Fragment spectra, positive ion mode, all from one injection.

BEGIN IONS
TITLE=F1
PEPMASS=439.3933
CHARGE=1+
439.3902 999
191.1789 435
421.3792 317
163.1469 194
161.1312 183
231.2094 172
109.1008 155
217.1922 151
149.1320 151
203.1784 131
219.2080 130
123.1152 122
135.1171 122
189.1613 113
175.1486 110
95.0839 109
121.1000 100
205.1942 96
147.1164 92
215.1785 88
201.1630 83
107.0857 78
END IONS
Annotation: Composition C31H51O+; not identified further. Class: Prenol lipids. Confidence 1.00. It comes off at 938 s.
Fragment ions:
107.0857 C8H11+
109.1008 C8H13+
123.1152 C9H15+
147.1164 C11H15+
149.1320 C11H17+
163.1469 C12H19+
191.1789 C14H23+
201.1630 C15H21+
203.1784 C15H23+
205.1942 C15H25+
215.1785 C16H23+
231.2094 C17H27+
421.3792 C31H49+
439.3902 C31H51O+ precursor

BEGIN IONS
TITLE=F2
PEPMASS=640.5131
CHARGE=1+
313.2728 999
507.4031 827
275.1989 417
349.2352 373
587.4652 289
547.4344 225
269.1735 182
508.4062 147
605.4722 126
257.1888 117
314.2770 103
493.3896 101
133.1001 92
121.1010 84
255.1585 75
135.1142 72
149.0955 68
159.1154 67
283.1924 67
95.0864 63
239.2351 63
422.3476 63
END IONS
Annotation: Composition C37H70NO7+; not identified further. Confidence 0.97. It comes off at 934 s.
Fragment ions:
133.1001 C10H13+
149.0955 C10H13O+
159.1154 C12H15+
239.2351 C16H31O+
255.1585 C14H23O4+
257.1888 C18H25O+
269.1735 C15H25O4+
275.1989 C18H27O2+
313.2728 C19H37O3+
349.2352 C21H33O4+
547.4344 C34H59O5+
587.4652 C37H63O5+
605.4722 C37H65O6+

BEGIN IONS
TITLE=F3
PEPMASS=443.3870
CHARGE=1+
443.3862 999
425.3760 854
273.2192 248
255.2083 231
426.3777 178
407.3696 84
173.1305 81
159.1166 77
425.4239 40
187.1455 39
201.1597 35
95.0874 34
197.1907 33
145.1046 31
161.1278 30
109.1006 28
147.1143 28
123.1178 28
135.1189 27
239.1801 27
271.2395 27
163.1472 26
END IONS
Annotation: Likely formula C30H50O2 ([M+H]+, ion C30H51O2+). Confidence 0.92. It comes off at 897 s.
Fragment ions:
159.1166 C12H15+
173.1305 C13H17+
255.2083 C19H27+
273.2192 C19H29O+
425.3760 C30H49O+
443.3862 C30H51O2+ precursor

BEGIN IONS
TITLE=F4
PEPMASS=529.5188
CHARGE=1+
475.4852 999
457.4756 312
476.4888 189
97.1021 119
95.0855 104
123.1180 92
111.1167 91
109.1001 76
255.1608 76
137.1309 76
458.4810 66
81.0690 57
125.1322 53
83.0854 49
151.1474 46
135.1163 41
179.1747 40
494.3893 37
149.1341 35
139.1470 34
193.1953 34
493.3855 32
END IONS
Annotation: Composition C33H69O4+; not identified further. Confidence 0.99. It comes off at 866 s.
Fragment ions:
81.0690 C6H9+
83.0854 C6H11+
95.0855 C7H11+
109.1001 C8H13+
111.1167 C8H15+
125.1322 C9H17+
135.1163 C10H15+
137.1309 C10H17+
151.1474 C11H19+
457.4756 C33H61+
475.4852 C33H63O+

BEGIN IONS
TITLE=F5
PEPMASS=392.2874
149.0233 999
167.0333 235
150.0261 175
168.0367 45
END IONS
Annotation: Unknown. It comes off at 867 s.

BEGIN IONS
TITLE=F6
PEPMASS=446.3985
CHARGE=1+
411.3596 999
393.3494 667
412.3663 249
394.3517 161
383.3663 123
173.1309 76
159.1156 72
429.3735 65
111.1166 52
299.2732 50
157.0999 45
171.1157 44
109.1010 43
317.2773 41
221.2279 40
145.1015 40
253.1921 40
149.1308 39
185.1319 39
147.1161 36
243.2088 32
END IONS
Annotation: Likely formula C29H48O2 ([M+NH4]+, ion C29H52NO2+). Confidence 0.97. It comes off at 950 s.
Fragment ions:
109.1010 C8H13+
111.1166 C8H15+
157.0999 C12H13+
159.1156 C12H15+
171.1157 C13H15+
173.1309 C13H17+
383.3663 C28H47+
393.3494 C29H45+
411.3596 C29H47O+
412.3663 C29H48O+•

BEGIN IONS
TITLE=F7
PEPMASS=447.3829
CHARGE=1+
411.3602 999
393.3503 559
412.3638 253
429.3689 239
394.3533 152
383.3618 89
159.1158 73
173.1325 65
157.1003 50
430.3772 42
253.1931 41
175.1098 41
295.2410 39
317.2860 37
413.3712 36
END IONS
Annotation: Likely formula C29H50O3 ([M+H]+, ion C29H51O3+). Class: Steroids and steroid derivatives. Confidence 0.97. It comes off at 896 s.
Fragment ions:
157.1003 C12H13+
159.1158 C12H15+
175.1098 C12H15O+
393.3503 C29H45+
411.3602 C29H47O+
429.3689 C29H49O2+

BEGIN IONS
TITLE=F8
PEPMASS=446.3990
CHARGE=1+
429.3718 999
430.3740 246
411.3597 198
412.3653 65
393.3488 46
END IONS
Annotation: Likely formula C29H48O2 ([M+NH4]+, ion C29H52NO2+). Confidence 0.95. It comes off at 914 s.
Fragment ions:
393.3488 C29H45+
411.3597 C29H47O+
429.3718 C29H49O2+

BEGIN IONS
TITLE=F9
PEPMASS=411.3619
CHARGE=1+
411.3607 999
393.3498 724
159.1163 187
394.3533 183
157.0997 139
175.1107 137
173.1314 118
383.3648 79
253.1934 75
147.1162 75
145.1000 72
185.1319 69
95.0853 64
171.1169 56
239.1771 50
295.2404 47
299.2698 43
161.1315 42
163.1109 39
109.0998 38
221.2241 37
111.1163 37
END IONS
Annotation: Composition C29H47O+; not identified further. Class: Steroids and steroid derivatives. Confidence 1.00. Co-elutes with F7, which gives this ion as a fragment: possibly formed in the source. It comes off at 900 s.
Fragment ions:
95.0853 C7H11+
109.0998 C8H13+
111.1163 C8H15+
145.1000 C11H13+
147.1162 C11H15+
157.0997 C12H13+
159.1163 C12H15+
163.1109 C11H15O+
173.1314 C13H17+
175.1107 C12H15O+
185.1319 C14H17+
221.2241 C16H29+
239.1771 C18H23+
253.1934 C19H25+
295.2404 C22H31+
383.3648 C28H47+
393.3498 C29H45+
411.3607 C29H47O+ precursor

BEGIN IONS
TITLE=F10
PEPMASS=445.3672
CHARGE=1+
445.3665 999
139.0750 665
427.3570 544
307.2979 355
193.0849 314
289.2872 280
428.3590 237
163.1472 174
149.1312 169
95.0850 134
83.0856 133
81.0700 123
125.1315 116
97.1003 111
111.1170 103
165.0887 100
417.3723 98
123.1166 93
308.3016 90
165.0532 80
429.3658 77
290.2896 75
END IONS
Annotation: Composition C29H49O3+; not identified further. Confidence 0.98. It comes off at 947 s.
Fragment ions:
81.0700 C6H9+
83.0856 C6H11+
95.0850 C7H11+
97.1003 C7H13+
111.1170 C8H15+
123.1166 C9H15+
125.1315 C9H17+
139.0750 C8H11O2+
149.1312 C11H17+
163.1472 C12H19+
165.0532 C9H9O3+
193.0849 C11H13O3+
289.2872 C21H37+
307.2979 C21H39O+
445.3665 C29H49O3+ precursor

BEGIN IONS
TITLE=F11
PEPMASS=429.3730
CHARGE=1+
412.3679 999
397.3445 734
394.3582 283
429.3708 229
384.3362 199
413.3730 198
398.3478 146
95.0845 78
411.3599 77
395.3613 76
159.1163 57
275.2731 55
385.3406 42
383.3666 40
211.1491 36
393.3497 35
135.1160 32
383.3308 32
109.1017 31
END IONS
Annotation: Composition C29H49O2+; not identified further. Class: Steroids and steroid derivatives. Confidence 1.00. It comes off at 890 s.
Fragment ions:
95.0845 C7H11+
159.1163 C12H15+
384.3362 C27H44O+•
394.3582 C29H46+•
397.3445 C28H45O+
411.3599 C29H47O+
412.3679 C29H48O+•
429.3708 C29H49O2+ precursor

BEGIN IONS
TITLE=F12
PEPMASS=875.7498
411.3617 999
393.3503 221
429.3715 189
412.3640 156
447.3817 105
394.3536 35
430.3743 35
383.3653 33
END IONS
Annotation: Unknown. It comes off at 901 s.

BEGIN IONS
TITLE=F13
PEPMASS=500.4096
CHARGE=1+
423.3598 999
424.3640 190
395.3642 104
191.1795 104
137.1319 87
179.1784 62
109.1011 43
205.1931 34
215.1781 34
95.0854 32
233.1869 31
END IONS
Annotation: Likely formula C32H50O3 ([M+NH4]+, ion C32H54NO3+). Confidence 0.98. It comes off at 924 s.
Fragment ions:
109.1011 C8H13+
137.1319 C10H17+
179.1784 C13H23+
395.3642 C29H47+
423.3598 C30H47O+

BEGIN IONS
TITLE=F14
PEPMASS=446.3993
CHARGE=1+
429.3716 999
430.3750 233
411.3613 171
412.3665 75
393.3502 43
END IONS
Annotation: Likely formula C29H48O2 ([M+NH4]+, ion C29H52NO2+). Confidence 0.95. It comes off at 913 s.
Fragment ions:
393.3502 C29H45+
411.3613 C29H47O+
429.3716 C29H49O2+

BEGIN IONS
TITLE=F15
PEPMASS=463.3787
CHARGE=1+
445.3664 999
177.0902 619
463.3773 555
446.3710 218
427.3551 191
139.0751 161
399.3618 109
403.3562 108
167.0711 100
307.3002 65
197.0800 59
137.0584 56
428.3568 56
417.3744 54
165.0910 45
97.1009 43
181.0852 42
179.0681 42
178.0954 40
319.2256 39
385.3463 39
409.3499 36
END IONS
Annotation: Composition C29H51O4+; not identified further. Confidence 1.00. It comes off at 941 s.
Fragment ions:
97.1009 C7H13+
137.0584 C8H9O2+
139.0751 C8H11O2+
177.0902 C11H13O2+
179.0681 C10H11O3+
181.0852 C10H13O3+
197.0800 C10H13O4+
403.3562 C27H47O2+
427.3551 C29H47O2+
445.3664 C29H49O3+
463.3773 C29H51O4+ precursor

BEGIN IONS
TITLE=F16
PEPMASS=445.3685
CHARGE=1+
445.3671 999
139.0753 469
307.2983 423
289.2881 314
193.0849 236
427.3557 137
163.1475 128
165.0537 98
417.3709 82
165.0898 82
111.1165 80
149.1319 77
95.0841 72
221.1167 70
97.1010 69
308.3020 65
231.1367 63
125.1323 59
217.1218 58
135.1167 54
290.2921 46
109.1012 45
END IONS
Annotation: Composition C29H49O3+; not identified further. Confidence 0.91. It comes off at 940 s.
Fragment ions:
95.0841 C7H11+
97.1010 C7H13+
109.1012 C8H13+
111.1165 C8H15+
125.1323 C9H17+
135.1167 C10H15+
139.0753 C8H11O2+
149.1319 C11H17+
163.1475 C12H19+
165.0537 C9H9O3+
165.0898 C10H13O2+
193.0849 C11H13O3+
217.1218 C14H17O2+
221.1167 C13H17O3+
231.1367 C15H19O2+
289.2881 C21H37+
307.2983 C21H39O+
417.3709 C28H49O2+
427.3557 C29H47O2+
445.3671 C29H49O3+ precursor

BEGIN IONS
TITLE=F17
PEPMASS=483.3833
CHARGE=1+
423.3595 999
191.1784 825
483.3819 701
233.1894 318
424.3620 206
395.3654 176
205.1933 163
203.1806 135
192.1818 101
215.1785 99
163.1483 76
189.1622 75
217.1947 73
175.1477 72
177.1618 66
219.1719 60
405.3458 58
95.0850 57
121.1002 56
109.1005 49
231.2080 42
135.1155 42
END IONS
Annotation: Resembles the [M+H]+ spectrum of Ursolic acid 3-acetate (CC(=O)OC1CCC2(C)C(CCC3(C)C2CC=C2C4C(C)C(C)CCC4(C(=O)O)CCC23C)C1(C)C, m/z 499.3782); the precursor differs by -O. Ion C32H51O3+, neutral C32H50O3. Treat the relationship as a lead only. It comes off at 920 s.
Fragment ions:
95.0850 C7H11+
109.1005 C8H13+
135.1155 C10H15+
175.1477 C13H19+
177.1618 C13H21+
189.1622 C14H21+
191.1784 C14H23+
205.1933 C15H25+
217.1947 C16H25+
233.1894 C16H25O+
423.3595 C30H47O+
483.3819 C32H51O3+ precursor

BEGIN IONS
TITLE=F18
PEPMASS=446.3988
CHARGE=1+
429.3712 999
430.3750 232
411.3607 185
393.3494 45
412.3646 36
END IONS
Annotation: Likely formula C29H48O2 ([M+NH4]+, ion C29H52NO2+). Confidence 0.95. It comes off at 916 s.
Fragment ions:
393.3494 C29H45+
411.3607 C29H47O+
429.3712 C29H49O2+

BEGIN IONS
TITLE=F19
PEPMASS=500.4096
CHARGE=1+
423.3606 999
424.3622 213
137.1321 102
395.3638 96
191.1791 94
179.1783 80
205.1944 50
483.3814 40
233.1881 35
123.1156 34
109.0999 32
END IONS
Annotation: Likely formula C32H50O3 ([M+NH4]+, ion C32H54NO3+). Confidence 0.97. It comes off at 918 s.
Fragment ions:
137.1321 C10H17+
179.1783 C13H23+
191.1791 C14H23+
205.1944 C15H25+
395.3638 C29H47+
423.3606 C30H47O+

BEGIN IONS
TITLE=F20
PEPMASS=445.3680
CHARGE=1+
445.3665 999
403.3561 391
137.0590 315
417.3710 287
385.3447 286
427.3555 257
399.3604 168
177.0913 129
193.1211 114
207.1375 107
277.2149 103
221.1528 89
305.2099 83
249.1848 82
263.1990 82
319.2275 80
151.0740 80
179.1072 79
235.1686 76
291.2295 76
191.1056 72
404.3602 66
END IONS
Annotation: Composition C29H49O3+; not identified further. Class: Prenol lipids. Confidence 0.97. It comes off at 930 s.
Fragment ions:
137.0590 C8H9O2+
151.0740 C9H11O2+
191.1056 C12H15O2+
193.1211 C12H17O2+
207.1375 C13H19O2+
221.1528 C14H21O2+
235.1686 C15H23O2+
263.1990 C17H27O2+
277.2149 C18H29O2+
291.2295 C19H31O2+
305.2099 C19H29O3+
385.3447 C27H45O+
399.3604 C28H47O+
403.3561 C27H47O2+
417.3710 C28H49O2+
427.3555 C29H47O2+
445.3665 C29H49O3+ precursor

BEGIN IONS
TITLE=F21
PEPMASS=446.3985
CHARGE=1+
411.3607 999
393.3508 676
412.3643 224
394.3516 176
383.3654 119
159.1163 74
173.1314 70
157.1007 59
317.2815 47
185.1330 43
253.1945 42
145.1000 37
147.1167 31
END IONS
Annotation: Likely formula C29H48O2 ([M+NH4]+, ion C29H52NO2+). Confidence 0.98. It comes off at 952 s.
Fragment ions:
157.1007 C12H13+
159.1163 C12H15+
173.1314 C13H17+
317.2815 C22H37O+
383.3654 C28H47+
393.3508 C29H45+
411.3607 C29H47O+

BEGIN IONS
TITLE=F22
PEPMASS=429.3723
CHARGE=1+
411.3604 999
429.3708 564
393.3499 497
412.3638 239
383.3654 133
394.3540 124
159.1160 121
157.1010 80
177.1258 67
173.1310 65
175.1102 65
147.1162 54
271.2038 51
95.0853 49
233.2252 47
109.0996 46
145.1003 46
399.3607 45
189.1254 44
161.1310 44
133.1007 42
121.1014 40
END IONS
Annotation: Composition C29H49O2+; not identified further. Confidence 1.00. It comes off at 900 s.
Fragment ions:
95.0853 C7H11+
109.0996 C8H13+
133.1007 C10H13+
145.1003 C11H13+
147.1162 C11H15+
157.1010 C12H13+
159.1160 C12H15+
173.1310 C13H17+
175.1102 C12H15O+
177.1258 C12H17O+
189.1254 C13H17O+
233.2252 C17H29+
271.2038 C19H27O+
383.3654 C28H47+
393.3499 C29H45+
399.3607 C28H47O+
411.3604 C29H47O+
429.3708 C29H49O2+ precursor

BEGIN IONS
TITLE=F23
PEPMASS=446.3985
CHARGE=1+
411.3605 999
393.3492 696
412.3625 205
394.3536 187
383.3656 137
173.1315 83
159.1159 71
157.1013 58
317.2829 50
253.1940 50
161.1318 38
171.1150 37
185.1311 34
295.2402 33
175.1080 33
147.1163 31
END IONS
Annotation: Likely formula C29H48O2 ([M+NH4]+, ion C29H52NO2+). Confidence 0.98. It comes off at 955 s.
Fragment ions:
159.1159 C12H15+
173.1315 C13H17+
317.2829 C22H37O+
383.3656 C28H47+
393.3492 C29H45+
411.3605 C29H47O+

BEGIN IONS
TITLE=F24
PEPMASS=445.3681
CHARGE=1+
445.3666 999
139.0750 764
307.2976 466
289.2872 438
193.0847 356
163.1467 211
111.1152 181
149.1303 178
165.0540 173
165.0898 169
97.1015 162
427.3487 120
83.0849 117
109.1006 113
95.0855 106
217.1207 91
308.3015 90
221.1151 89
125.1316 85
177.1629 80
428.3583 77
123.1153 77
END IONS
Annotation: Composition C29H49O3+; not identified further. Confidence 0.91. It comes off at 945 s.
Fragment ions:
83.0849 C6H11+
95.0855 C7H11+
97.1015 C7H13+
109.1006 C8H13+
111.1152 C8H15+
123.1153 C9H15+
125.1316 C9H17+
139.0750 C8H11O2+
163.1467 C12H19+
165.0540 C9H9O3+
165.0898 C10H13O2+
177.1629 C13H21+
193.0847 C11H13O3+
217.1207 C14H17O2+
221.1151 C13H17O3+
289.2872 C21H37+
307.2976 C21H39O+
445.3666 C29H49O3+ precursor

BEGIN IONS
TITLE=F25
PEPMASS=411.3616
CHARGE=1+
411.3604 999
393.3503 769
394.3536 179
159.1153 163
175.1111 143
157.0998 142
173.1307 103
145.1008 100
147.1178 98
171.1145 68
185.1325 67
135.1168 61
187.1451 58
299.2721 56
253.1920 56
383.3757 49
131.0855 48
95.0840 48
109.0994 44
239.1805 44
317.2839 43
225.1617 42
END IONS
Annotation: Composition C29H47O+; not identified further. Class: Steroids and steroid derivatives. Confidence 1.00. It comes off at 898 s.
Fragment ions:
95.0840 C7H11+
131.0855 C10H11+
135.1168 C10H15+
145.1008 C11H13+
157.0998 C12H13+
159.1153 C12H15+
173.1307 C13H17+
175.1111 C12H15O+
225.1617 C17H21+
299.2721 C22H35+
393.3503 C29H45+
411.3604 C29H47O+ precursor

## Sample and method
Species: Euphorbia acanthothamnos
Acquired on: maXis
Run details: material: whole plant, pooled specimens; extract: ethyl acetate then acetonitrile; method: LC-MS/MS reverse phase C18, ESI positive, qTOF maXis II; setting: botanical garden greenhouse
Study: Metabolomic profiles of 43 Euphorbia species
Keywords: Euphorbia, LC-MS
Repository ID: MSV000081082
